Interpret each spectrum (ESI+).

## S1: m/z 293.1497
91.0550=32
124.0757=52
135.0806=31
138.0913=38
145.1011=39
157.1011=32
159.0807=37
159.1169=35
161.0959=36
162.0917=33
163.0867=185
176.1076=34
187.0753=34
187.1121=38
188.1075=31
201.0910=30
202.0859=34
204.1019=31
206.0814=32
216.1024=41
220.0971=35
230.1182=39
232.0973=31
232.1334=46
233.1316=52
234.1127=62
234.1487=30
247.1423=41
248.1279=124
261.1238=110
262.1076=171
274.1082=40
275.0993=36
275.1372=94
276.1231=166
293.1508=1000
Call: The ion is C15H21N2O4+. Estimated probability 0.99. It comes off at 260 s.
Fragment ions: 91.0550 C7H7+; 124.0757 C7H10NO+; 135.0806 C9H11O+; 138.0913 C8H12NO+; 145.1011 C11H13+; 157.1011 C12H13+; 159.0807 C11H11O+; 159.1169 C12H15+; 161.0959 C11H13O+; 162.0917 C10H12NO+; 163.0867 C9H11N2O+; 176.1076 C11H14NO+; 187.0753 C12H11O2+; 187.1121 C13H15O+; 188.1075 C12H14NO+; 201.0910 C13H13O2+ (C2H8N2O2 lost); 202.0859 C12H12NO2+ (C3H9NO2 lost); 204.1019 C12H14NO2+ (C3H7NO2 lost); 206.0814 C11H12NO3+ (C4H9NO lost); 216.1024 C13H14NO2+ (C2H7NO2 lost); 220.0971 C12H14NO3+ (C3H7NO lost); 230.1182 C14H16NO2+ (CH5NO2 lost); 232.0973 C13H14NO3+ (C2H7NO lost); 232.1334 C14H18NO2+ (CH3NO2 lost); 234.1127 C13H16NO3+ (C2H5NO lost); 234.1487 C14H20NO2+ (CHNO2 lost); 261.1238 C14H17N2O3+ (CH4O lost); 262.1076 C14H16NO4+ (CH5N lost); 276.1231 C15H18NO4+ (NH3 lost); 293.1508 C15H21N2O4+ precursor

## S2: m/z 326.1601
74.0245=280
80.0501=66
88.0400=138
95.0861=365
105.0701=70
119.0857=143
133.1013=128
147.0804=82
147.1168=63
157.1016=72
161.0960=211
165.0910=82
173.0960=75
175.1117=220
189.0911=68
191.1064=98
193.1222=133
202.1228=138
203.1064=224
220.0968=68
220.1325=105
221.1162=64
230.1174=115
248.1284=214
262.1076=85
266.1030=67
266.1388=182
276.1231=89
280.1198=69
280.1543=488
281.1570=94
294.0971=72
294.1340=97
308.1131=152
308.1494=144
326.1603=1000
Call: The ion is C16H24NO6+. Class: Carboxylic acids and derivatives. Estimated probability 1.00. It comes off at 265 s.
Fragment ions: 74.0245 C2H4NO2+; 80.0501 C5H6N+; 88.0400 C3H6NO2+; 95.0861 C7H11+; 105.0701 C8H9+; 119.0857 C9H11+; 147.0804 C10H11O+; 147.1168 C11H15+; 157.1016 C12H13+; 161.0960 C11H13O+; 165.0910 C10H13O2+; 173.0960 C12H13O+; 175.1117 C12H15O+; 189.0911 C12H13O2+; 191.1064 C12H15O2+; 193.1222 C12H17O2+; 202.1228 C13H16NO+; 203.1064 C13H15O2+; 220.0968 C12H14NO3+; 230.1174 C14H16NO2+ (C2H8O4 lost); 248.1284 C14H18NO3+ (C2H6O3 lost); 262.1076 C14H16NO4+ (C2H8O2 lost); 266.1030 C13H16NO5+ (C3H8O lost); 266.1388 C14H20NO4+ (C2H4O2 lost); 276.1231 C15H18NO4+ (CH6O2 lost); 280.1198 C14H18NO5+ (C2H6O lost); 280.1543 C15H22NO4+ (CH2O2 lost); 294.1340 C15H20NO5+ (CH4O lost); 308.1494 C16H22NO5+ (H2O lost); 326.1603 C16H24NO6+ precursor

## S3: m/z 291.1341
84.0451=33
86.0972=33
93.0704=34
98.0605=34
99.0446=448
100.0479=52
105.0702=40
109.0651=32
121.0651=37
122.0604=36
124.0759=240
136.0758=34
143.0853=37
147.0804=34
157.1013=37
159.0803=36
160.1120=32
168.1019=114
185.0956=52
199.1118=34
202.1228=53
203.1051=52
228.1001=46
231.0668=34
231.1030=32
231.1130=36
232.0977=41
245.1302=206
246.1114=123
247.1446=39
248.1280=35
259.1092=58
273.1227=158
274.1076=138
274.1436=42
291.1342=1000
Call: The ion is C15H19N2O4+. Estimated probability 0.99. It comes off at 262 s.
Fragment ions: 84.0451 C4H6NO+; 86.0972 C5H12N+; 93.0704 C7H9+; 98.0605 C5H8NO+; 99.0446 C5H7O2+; 105.0702 C8H9+; 109.0651 C7H9O+; 121.0651 C8H9O+; 122.0604 C7H8NO+; 124.0759 C7H10NO+; 136.0758 C8H10NO+; 143.0853 C11H11+; 147.0804 C10H11O+; 157.1013 C12H13+; 159.0803 C11H11O+; 160.1120 C11H14N+; 168.1019 C9H14NO2+; 199.1118 C14H15O+ (CH4N2O3 lost); 202.1228 C13H16NO+ (C2H3NO3 lost); 231.0668 C13H11O4+ (C2H8N2 lost); 231.1030 C14H15O3+ (CH4N2O lost); 231.1130 C13H15N2O2+ (C2H4O2 lost); 232.0977 C13H14NO3+ (C2H5NO lost); 245.1302 C14H17N2O2+ (CH2O2 lost); 247.1446 C14H19N2O2+ (CO2 lost); 248.1280 C14H18NO3+ (HNCO lost); 259.1092 C14H15N2O3+ (CH4O lost); 274.1076 C15H16NO4+ (NH3 lost); 291.1342 C15H19N2O4+ precursor

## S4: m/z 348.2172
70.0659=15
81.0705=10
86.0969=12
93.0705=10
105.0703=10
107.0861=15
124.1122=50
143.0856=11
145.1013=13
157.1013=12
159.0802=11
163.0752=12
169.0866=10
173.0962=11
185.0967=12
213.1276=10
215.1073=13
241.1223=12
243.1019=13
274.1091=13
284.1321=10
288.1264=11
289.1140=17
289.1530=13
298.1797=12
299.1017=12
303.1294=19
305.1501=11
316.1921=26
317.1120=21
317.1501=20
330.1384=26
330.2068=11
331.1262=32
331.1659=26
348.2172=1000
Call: The ion is C20H30NO4+. Estimated probability 0.99. It comes off at 266 s.
Fragment ions: 70.0659 C4H8N+; 81.0705 C6H9+; 86.0969 C5H12N+; 93.0705 C7H9+; 105.0703 C8H9+; 107.0861 C8H11+; 124.1122 C8H14N+; 143.0856 C11H11+; 145.1013 C11H13+; 157.1013 C12H13+; 159.0802 C11H11O+; 163.0752 C10H11O2+; 169.0866 C9H13O3+; 173.0962 C12H13O+; 185.0967 C13H13O+; 213.1276 C15H17O+; 215.1073 C14H15O2+; 316.1921 C19H26NO3+ (CH4O lost); 330.2068 C20H28NO3+ (H2O lost); 348.2172 C20H30NO4+ precursor

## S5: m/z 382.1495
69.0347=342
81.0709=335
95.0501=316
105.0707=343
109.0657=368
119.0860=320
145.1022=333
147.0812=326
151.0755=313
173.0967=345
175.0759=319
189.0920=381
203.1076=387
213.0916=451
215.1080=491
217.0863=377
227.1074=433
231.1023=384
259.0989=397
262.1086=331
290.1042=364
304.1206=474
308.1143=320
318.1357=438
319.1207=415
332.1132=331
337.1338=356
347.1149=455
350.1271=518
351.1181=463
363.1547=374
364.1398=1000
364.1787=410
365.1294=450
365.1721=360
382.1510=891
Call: The ion is C18H24NO8+. Estimated probability 0.97. It comes off at 262 s.
Fragment ions: 69.0347 C4H5O+; 81.0709 C6H9+; 95.0501 C6H7O+; 105.0707 C8H9+; 109.0657 C7H9O+; 119.0860 C9H11+; 145.1022 C11H13+; 147.0812 C10H11O+; 151.0755 C9H11O2+; 173.0967 C12H13O+; 175.0759 C11H11O2+; 189.0920 C12H13O2+; 203.1076 C13H15O2+; 213.0916 C14H13O2+; 215.1080 C14H15O2+; 217.0863 C13H13O3+; 227.1074 C15H15O2+; 231.1023 C14H15O3+; 262.1086 C14H16NO4+; 290.1042 C15H16NO5+ (C3H8O3 lost); 308.1143 C15H18NO6+ (C3H6O2 lost); 318.1357 C17H20NO5+ (CH2O2 + H2O lost); 332.1132 C17H18NO6+ (CH6O2 lost); 347.1149 C18H19O7+ (H2O + NH3 lost); 364.1398 C18H22NO7+ (H2O lost); 382.1510 C18H24NO8+ precursor

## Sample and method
Source given for the study: environmental samples
Study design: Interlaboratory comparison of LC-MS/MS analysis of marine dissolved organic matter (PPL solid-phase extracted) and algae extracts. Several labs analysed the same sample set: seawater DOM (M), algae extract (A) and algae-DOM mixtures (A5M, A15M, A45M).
Extract: PPL solid-phase extraction
Material: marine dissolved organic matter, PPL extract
Method: laboratory 12
Data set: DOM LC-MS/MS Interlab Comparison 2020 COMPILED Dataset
